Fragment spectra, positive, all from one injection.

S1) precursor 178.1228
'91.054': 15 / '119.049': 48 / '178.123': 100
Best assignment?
Main product ions: 119.049 C8H7O+, 91.054 C7H7+. Composition C11H16NO+; not identified further. (p = 1.00). Elutes at 0.6 min.
Candidates for C11H16NO [M]+, with the chance of each: trimethyl(phenacyl)azanium, C[N+](C)(C)CC(=O)c1ccccc1: 0.15; (2-formylphenyl)methyl-trimethylazanium, C[N+](C)(C)Cc1ccccc1C=O: 0.05; none of these: 0.80

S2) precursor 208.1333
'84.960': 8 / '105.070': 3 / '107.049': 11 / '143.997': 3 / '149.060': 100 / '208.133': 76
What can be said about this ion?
Composition C12H18NO2+; not identified further. (p = 1.00). Elutes at 0.6 min.

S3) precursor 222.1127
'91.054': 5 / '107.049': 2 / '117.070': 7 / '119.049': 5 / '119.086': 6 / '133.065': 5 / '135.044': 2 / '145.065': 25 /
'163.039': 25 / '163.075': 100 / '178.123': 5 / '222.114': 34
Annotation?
Main product ions: 163.075 C10H11O2+, 163.039 C9H7O3+, 145.065 C10H9O+, 133.065 C9H9O+, 119.086 C9H11+, 117.070 C9H9+. Composition C12H16NO3+; not identified further. (p = 0.98). Elutes at 0.7 min.

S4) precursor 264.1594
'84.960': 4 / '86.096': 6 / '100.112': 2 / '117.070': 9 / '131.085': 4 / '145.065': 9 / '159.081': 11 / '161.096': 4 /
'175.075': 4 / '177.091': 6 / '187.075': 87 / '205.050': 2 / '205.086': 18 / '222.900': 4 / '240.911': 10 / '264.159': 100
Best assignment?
Fragments: 205.086 C12H13O3+, 187.075 C12H11O2+, 159.081 C11H11O+, 145.065 C10H9O+, 117.070 C9H9+, 86.096 C5H12N+. Composition C15H22NO3+; not identified further. (p = 0.97). Elutes at 0.7 min.

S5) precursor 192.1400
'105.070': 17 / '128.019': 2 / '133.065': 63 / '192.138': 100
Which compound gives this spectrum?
Composition C12H18NO+; not identified further. (p = 0.90). Elutes at 0.7 min.

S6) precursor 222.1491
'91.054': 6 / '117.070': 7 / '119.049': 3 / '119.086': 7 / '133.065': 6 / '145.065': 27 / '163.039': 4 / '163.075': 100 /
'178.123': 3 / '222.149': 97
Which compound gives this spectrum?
Fragments: 163.075 C10H11O2+, 145.065 C10H9O+, 119.086 C9H11+, 117.070 C9H9+. Composition C13H20NO2+; not identified further. (p = 1.00). Elutes at 0.7 min.

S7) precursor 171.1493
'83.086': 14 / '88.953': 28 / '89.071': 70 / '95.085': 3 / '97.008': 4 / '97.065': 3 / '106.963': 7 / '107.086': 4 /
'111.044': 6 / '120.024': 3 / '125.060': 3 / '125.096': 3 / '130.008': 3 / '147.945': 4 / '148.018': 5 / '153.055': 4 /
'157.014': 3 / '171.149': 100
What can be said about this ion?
Likely formula C9H18N2O ([M+H]+, ion C9H19N2O+). (p = 0.95). Elutes at 0.7 min.

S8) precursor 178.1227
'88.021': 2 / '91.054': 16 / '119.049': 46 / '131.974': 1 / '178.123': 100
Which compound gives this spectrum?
Composition C11H16NO+; not identified further. (p = 1.00). Elutes at 1.2 min.
Candidates for C11H16NO [M]+, with the chance of each: trimethyl(phenacyl)azanium, C[N+](C)(C)CC(=O)c1ccccc1: 0.15; (2-formylphenyl)methyl-trimethylazanium, C[N+](C)(C)Cc1ccccc1C=O: 0.05; none of these: 0.80

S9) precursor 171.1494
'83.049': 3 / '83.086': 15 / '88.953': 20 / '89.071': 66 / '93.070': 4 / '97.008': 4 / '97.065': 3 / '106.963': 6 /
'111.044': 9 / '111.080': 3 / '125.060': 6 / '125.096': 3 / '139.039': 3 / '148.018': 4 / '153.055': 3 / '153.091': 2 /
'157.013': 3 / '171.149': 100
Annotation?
Likely formula C9H18N2O ([M+H]+, ion C9H19N2O+). (p = 0.96). Elutes at 1.6 min.

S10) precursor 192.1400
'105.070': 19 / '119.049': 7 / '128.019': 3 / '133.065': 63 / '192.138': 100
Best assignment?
Fragments: 133.065 C9H9O+, 119.049 C8H7O+, 105.070 C8H9+. Composition C12H18NO+; not identified further. (p = 0.90). Elutes at 1.9 min.

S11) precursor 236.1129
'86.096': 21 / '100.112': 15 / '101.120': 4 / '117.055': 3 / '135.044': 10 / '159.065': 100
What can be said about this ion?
Composition C9H18NO6+; not identified further. (p = 1.00). Elutes at 2.2 min.

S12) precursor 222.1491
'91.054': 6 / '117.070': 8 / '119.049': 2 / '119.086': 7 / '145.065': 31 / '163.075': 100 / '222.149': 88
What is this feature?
Composition C13H20NO2+; not identified further. (p = 1.00). Elutes at 2.3 min.

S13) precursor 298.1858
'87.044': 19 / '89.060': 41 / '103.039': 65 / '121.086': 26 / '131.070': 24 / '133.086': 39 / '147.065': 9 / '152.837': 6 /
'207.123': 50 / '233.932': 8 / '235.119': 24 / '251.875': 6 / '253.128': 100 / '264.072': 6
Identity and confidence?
Assigned ions: 253.128 C10H21O7+, 207.123 C9H19O5+, 133.086 C6H13O3+, 121.086 C5H13O3+, 103.039 C4H7O3+, 89.060 C4H9O2+. Likely formula C12H24O7 ([M+NH4]+, ion C12H28NO7+). (p = 0.97). Elutes at 2.5 min.
Candidates for C12H24O7 [M+NH4]+, with the chance of each: CCOC(=O)COCCOCCOCCOCCO: 0.48; none of these: 0.52

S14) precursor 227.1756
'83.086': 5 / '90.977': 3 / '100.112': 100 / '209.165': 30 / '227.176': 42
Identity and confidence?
Fragment formulas: 209.165 C12H21N2O+, 100.112 C6H14N+. Composition C12H23N2O2+; not identified further. (p = 1.00). Elutes at 2.8 min.

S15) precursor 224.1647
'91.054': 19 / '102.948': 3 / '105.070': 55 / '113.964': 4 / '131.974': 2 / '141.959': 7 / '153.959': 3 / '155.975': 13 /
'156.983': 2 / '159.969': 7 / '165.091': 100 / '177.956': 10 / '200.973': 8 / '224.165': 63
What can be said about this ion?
Composition C13H22NO2+; not identified further. (p = 1.00). Elutes at 2.8 min.

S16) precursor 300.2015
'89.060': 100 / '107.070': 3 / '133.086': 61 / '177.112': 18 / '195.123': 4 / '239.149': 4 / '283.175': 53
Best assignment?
Fragments: 133.086 C6H13O3+, 89.060 C4H9O2+. [M+NH4]+ of C12H26O7: Hexaethylene glycol, OCCOCCOCCOCCOCCOCCO. Likely class: Organooxygen compounds. (p = 0.95). Elutes at 2.9 min.
Candidates for C12H26O7 [M+NH4]+, with the chance of each: Hexaethylene glycol, OCCOCCOCCOCCOCCOCCO: 0.95; none of these: 0.05

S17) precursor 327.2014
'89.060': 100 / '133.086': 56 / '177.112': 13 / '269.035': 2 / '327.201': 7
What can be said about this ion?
Composition C14H31O8+; not identified further. (p = 1.00). Elutes at 3.2 min.

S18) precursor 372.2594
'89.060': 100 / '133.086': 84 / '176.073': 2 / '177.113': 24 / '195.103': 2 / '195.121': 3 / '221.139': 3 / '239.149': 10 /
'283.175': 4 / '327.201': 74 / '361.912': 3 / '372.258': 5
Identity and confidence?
Fragments: 327.201 C14H31O8+, 239.149 C10H23O6+, 177.113 C8H17O4+, 133.086 C6H13O3+, 89.060 C4H9O2+. Likely formula C16H34O8 ([M+NH4]+, ion C16H38NO8+). (p = 0.95). Elutes at 3.2 min.
Candidates for C16H34O8 [M+NH4]+, with the chance of each: CCOCCOCCOCCOCCOCCOCCOCCO: 0.20; none of these: 0.80

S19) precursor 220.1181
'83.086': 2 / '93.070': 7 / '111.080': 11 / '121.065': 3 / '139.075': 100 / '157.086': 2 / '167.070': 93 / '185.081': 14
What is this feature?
Composition C9H18NO5+; not identified further. (p = 1.00). Elutes at 3.2 min.

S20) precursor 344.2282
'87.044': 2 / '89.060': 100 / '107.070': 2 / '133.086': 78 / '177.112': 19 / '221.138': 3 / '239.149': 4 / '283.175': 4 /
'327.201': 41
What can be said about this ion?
[M+NH4]+ of C14H30O8: heptaethylene glycol, OCCOCCOCCOCCOCCOCCOCCO. Likely class: Organooxygen compounds. (p = 0.96). Elutes at 3.3 min.
Candidates for C14H30O8 [M+NH4]+, with the chance of each: heptaethylene glycol, OCCOCCOCCOCCOCCOCCOCCO: 0.96; none of these: 0.04

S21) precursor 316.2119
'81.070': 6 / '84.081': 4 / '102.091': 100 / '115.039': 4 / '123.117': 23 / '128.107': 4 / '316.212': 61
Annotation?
Likely formula C16H29NO5 ([M+H]+, ion C16H30NO5+). (p = 0.91). Elutes at 3.3 min.
Candidates for C16H29NO5 [M+H]+, with the chance of each: COC(=O)CCC(=O)OCCN1C(C)(C)CC(O)CC1(C)C: 0.11; CC1(C)CC(OC(=O)CCCC(=O)O)CC(C)(C)N1CCO (in silico): 0.03; COC(=O)CCC(=O)OC1CC(C)(C)N(CCO)C(C)(C)C1 (in silico): 0.03; none of these: 0.83

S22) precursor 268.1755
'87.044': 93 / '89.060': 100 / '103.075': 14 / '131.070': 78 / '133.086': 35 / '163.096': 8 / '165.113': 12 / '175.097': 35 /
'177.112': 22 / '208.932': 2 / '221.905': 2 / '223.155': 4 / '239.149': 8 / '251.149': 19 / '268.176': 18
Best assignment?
Likely formula C11H22O6 ([M+NH4]+, ion C11H26NO6+). (p = 0.95). Elutes at 3.5 min.
Candidates for C11H22O6 [M+NH4]+, with the chance of each: COCCOCCOCCOCCOCC=O: 0.22; methyl 3-[2-[2-(2-methoxyethoxy)ethoxy]ethoxy]propanoate, COCCOCCOCCOCCC(=O)OC: 0.14; none of these: 0.64

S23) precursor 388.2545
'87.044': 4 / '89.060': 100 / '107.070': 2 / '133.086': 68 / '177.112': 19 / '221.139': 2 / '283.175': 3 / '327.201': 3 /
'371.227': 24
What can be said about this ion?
[M+NH4]+ of C16H34O9: Octaethylene glycol, OCCOCCOCCOCCOCCOCCOCCOCCO. Likely class: Organooxygen compounds. (p = 0.91). Elutes at 3.5 min.
Candidates for C16H34O9 [M+NH4]+, with the chance of each: Octaethylene glycol, OCCOCCOCCOCCOCCOCCOCCOCCO: 0.91; none of these: 0.09

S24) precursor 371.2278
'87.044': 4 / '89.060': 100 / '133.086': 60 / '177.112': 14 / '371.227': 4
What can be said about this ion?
Composition C16H35O9+; not identified further. (p = 0.99). Elutes at 3.6 min.

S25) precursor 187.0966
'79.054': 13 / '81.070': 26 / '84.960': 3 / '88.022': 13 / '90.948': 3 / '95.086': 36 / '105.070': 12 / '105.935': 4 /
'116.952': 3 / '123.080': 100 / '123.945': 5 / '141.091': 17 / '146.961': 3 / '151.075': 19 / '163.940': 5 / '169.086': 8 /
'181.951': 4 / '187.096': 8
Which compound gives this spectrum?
Peaks explained: 123.080 C8H11O+, 95.086 C7H11+, 81.070 C6H9+. Composition C9H15O4+; not identified further. (p = 1.00). Elutes at 4.0 min.

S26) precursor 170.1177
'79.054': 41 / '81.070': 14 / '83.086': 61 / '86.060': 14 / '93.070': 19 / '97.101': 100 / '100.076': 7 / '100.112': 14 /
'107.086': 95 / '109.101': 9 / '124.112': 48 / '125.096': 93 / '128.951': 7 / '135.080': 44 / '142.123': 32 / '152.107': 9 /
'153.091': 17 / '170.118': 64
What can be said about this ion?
Composition C9H16NO2+; not identified further. (p = 1.00). Elutes at 4.0 min.

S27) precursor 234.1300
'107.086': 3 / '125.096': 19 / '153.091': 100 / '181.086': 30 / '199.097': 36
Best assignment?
Not annotated. Elutes at 4.1 min.

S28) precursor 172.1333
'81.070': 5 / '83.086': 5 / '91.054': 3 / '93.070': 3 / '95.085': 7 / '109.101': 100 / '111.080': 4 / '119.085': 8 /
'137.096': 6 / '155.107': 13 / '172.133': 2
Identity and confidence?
Main product ions: 155.107 C9H15O2+, 109.101 C8H13+. Composition C9H18NO2+; not identified further. (p = 1.00). Elutes at 4.2 min.

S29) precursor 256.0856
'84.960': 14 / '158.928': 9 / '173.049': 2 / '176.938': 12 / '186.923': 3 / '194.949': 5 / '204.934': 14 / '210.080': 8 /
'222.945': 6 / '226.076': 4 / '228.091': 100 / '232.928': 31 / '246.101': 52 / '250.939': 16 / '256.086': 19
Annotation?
No confident match or formula. Elutes at 4.2 min.

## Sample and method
Source given for the study: environmental samples
MS platform: Q Exactive
Sample: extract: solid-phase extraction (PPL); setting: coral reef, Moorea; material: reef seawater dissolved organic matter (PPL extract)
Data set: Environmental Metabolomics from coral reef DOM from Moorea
